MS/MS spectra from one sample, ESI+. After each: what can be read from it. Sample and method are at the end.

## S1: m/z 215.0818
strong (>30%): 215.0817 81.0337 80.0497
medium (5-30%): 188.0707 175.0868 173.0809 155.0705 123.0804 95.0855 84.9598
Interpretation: Tentative composition C12H11N2O2+. Retention 1.2 min.
Peak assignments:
- 80.0497: C5H6N+
- 81.0337: C5H5O+
- 188.0707: C11H10NO2+ (loss of HCN)
- 215.0817: precursor

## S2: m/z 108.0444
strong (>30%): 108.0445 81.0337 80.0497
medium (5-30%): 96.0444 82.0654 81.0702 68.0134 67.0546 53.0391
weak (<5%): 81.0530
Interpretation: Ion formula C6H6NO+; adduct and structure open. Retention 1.2 min.
Peak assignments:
- 53.0391: C4H5+ (loss of C2HNO)
- 68.0134: C3H2NO+ (loss of C3H4)
- 80.0497: C5H6N+ (loss of CO)
- 81.0337: C5H5O+ (loss of HCN)
- 108.0445: precursor
Ranked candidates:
- 3-amino-4-hydroxycyclohexa-2,5-dien-1-one, NC1=CC(=O)C=CC1O as [M+H-H2O]+, p=0.09
- Pyridine-3-carbaldehyde, O=Cc1cccnc1 as [M+H]+, p=0.05
- none of these, p=0.86

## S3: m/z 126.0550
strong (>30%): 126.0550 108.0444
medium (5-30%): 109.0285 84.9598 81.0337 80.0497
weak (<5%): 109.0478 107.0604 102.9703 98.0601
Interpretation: C6H8NO2+; most likely C6H7NO2 as [M+H]+. No structure assigned. Retention 1.3 min.
Peak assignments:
- 80.0497: C5H6N+ (loss of CH2O2)
- 81.0337: C5H5O+ (loss of CH3NO)
- 108.0444: C6H6NO+ (loss of H2O)
- 109.0285: C6H5O2+ (loss of NH3)
- 126.0550: precursor
Ranked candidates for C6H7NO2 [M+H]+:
- 4-aminobenzene-1,3-diol, Nc1ccc(O)cc1O, p=0.11
- 4-Aminocatechol, Nc1ccc(O)c(O)c1, p=0.11
- 3-aminobenzene-1,2-diol, Nc1cccc(O)c1O, p=0.07
- 2-aminobenzene-1,3-diol, Nc1c(O)cccc1O, p=0.05
- aminohydroquinone, Nc1cc(O)ccc1O, p=0.04
- none of these, p=0.62

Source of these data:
Source: Homo sapiens
Mass spectrometer: Q Exactive
Study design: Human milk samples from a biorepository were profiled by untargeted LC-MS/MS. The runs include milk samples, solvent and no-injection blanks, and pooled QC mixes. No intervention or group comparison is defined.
Material: human milk
